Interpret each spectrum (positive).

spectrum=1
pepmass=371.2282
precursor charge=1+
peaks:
87.0444  69 C4H7O2+
89.0601  1000 C4H9O2+
90.0631  40
133.0862  620
134.0900  43
177.1123  143 C8H17O4+
END
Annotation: The ion is C16H35O9+. RT 2.8 min.

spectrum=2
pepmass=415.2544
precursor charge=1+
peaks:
87.0449  55 C4H7O2+
89.0600  1000 C4H9O2+
90.0637  58
133.0861  776
134.0893  58
177.1120  148 C8H17O4+
END
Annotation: Tentative: Nonaethylene glycol (C18H38O10, [M+H]+), OCCOCCOCCOCCOCCOCCOCCOCCOCCO, or a close isomer. RT 3.0 min.

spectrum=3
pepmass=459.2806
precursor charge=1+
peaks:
87.0446  70 C4H7O2+
89.0602  1000 C4H9O2+
90.0634  57
133.0861  986
134.0901  85
177.1124  268 C8H17O4+
END
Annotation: Level 3: C20H42O11 | [M+H]+ | decaethylene glycol or isomer | OCCOCCOCCOCCOCCOCCOCCOCCOCCOCCO. RT 3.1 min.

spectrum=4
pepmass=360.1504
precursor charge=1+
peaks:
216.0823  40 C16H10N+
217.0858  14
243.0930  148 C17H11N2+
244.0969  35
267.0903  7
318.1233  8
332.1309  11
333.1402  33 C24H17N2+ (loss of HCN)
334.1425  13
343.1225  78 C25H15N2+ (loss of NH3)
344.1295  36
345.1284  24
358.1353  34
360.1506  1000 C25H18N3+ (precursor)
END
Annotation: Ion C25H18N3+, likely [M+H]+ of C25H17N3; structure open. RT 4.7 min.
Possible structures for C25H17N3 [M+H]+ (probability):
  Turbomycin A, C1=Nc2ccccc2C1=C(c1c[nH]c2ccccc12)c1c[nH]c2ccccc12: 0.25
  2,3-bis(1H-indol-3-yl)quinoline, c1ccc2nc(-c3c[nH]c4ccccc34)c(-c3c[nH]c4ccccc34)cc2c1: 0.05
  2-[bis(1H-indol-2-yl)methylidene]indole, C1=c2ccccc2=NC1=C(c1cc2ccccc2[nH]1)c1cc2ccccc2[nH]1: 0.04
  other: 0.66

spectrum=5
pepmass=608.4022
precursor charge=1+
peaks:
89.0593  509 C4H9O2+
121.0667  243
122.0699  118
133.0857  789
147.0819  374
163.1128  92 C11H15O+
165.0900  413
177.1264  992
203.1437  97 C14H19O+
221.1551  1000 C14H21O2+
222.1581  227
265.1788  364
301.1489  133 C11H25O9+
591.3759  344 C30H55O11+ (loss of NH3)
608.4030  133 C30H58NO11+ (precursor)
END
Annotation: Ion C30H58NO11+, likely [M+NH4]+ of C30H54O11; structure open. RT 5.6 min.
Possible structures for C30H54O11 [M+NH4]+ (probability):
  CC(C)(C)c1ccc(OCCOCCOCCOCCOCCOCCOCCOCCOCCOCCO)cc1 (in silico): 0.20
  CCCCc1ccc(OCCOCCOCCOCCOCCOCCOCCOCCOCCOCCO)cc1: 0.06
  other: 0.74

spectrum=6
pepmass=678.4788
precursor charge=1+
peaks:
85.1028  135
89.0622  132
121.0642  265 C8H9O+
133.0869  1000
147.0802  239 C10H11O+
165.0884  163
177.1149  291 C11H15NO+•
209.1188  158 C12H17O3+
247.2060  574 C17H27O+
248.2121  115
291.2300  899
292.2394  184 C19H32O2+•
339.2247  141
345.2371  573
639.4909  139
661.4491  152
662.4526  111
678.4747  344 C35H68NO11+ (precursor)
END
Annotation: The ion is C35H68NO11+. RT 7.0 min.

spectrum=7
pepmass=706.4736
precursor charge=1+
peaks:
87.0446  870 C4H7O2+
121.0645  107 C8H9O+
131.0703  103 C6H11O3+
133.0864  138
147.0804  98 C10H11O+
149.0950  87
165.0909  226 C10H13O2+
175.0973  86 C8H15O4+
209.1175  110 C12H17O3+
219.1224  176 C10H19O5+
233.1928  364
234.1945  90
259.2059  83 C18H27O+
277.2190  559
278.2206  145
321.2447  80 C20H33O3+
345.2382  190
706.4728  1000 C36H68NO12+ (precursor)
END
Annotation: Ion C36H68NO12+, likely [M+NH4]+ of C36H64O12; structure open. RT 7.1 min.
Possible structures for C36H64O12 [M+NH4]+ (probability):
  CCCCCCCCc1ccc(OCCOCCOCCOCCOCCOCCOCCOCCOCCOCCOC(C)=O)cc1: 0.20
  CC(=O)OCCOCCOCCOCCOCCOCCOCCOCCOCCOCCOc1ccc(C(C)(C)CC(C)(C)C)cc1 (in silico): 0.13
  other: 0.67

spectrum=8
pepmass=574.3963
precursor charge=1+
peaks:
87.0448  1000 C4H7O2+
89.0612  75
121.0659  215 C8H9O+
131.0707  129 C6H11O3+
147.0833  192
149.1002  78
165.0914  313 C10H13O2+
167.1077  61 C10H15O2+
209.1162  93
233.1895  709 C16H25O+
234.1909  81
277.2148  627
278.2240  63
321.2451  61
343.2211  149
445.2424  62 C22H37O9+
519.3356  72
574.3999  450 C30H56NO9+ (precursor)
END
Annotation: Ion C30H56NO9+, likely [M+NH4]+ of C30H52O9; structure open. RT 7.2 min.
Possible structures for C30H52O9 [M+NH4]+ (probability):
  CC(=O)OCCOCCOCCOCCOCCOCCOCCOc1ccc(C(C)(C)CC(C)(C)C)cc1 (in silico): 0.18
  CCCCCCCCc1ccc(OCCOCCOCCOCCOCCOCCOCCOC(C)=O)cc1: 0.17
  CCCCCCCCc1ccc(OCCOCCOCCOCCOCCOCCOCCOCC=O)cc1: 0.04
  other: 0.61

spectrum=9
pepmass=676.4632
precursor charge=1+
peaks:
89.0593  65 C4H9O2+
101.0601  1000 C5H9O2+
102.0643  109
103.0648  52
145.0893  91
147.0825  93
165.0929  115
233.1918  239
234.1952  48
277.2169  289 C18H29O2+
676.4665  378 C35H66NO11+ (precursor)
END
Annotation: Ion C35H66NO11+, likely [M+NH4]+ of C35H62O11; structure open. RT 7.4 min.
Possible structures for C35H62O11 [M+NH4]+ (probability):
  CCC(=O)OCCOCCOCCOCCOCCOCCOCCOCCOCCOc1ccc(C(C)(C)CC(C)(C)C)cc1 (in silico): 0.11
  other: 0.89

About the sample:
Sample origin: Homo sapiens
Acquired on: maXis
Preparation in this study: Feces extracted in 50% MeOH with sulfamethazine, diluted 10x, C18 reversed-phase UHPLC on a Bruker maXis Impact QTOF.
Method: C18 RP-UHPLC, Bruker maXis Impact
Extract: 50% methanol
Material: feces
Treatment: with buffer
Clinical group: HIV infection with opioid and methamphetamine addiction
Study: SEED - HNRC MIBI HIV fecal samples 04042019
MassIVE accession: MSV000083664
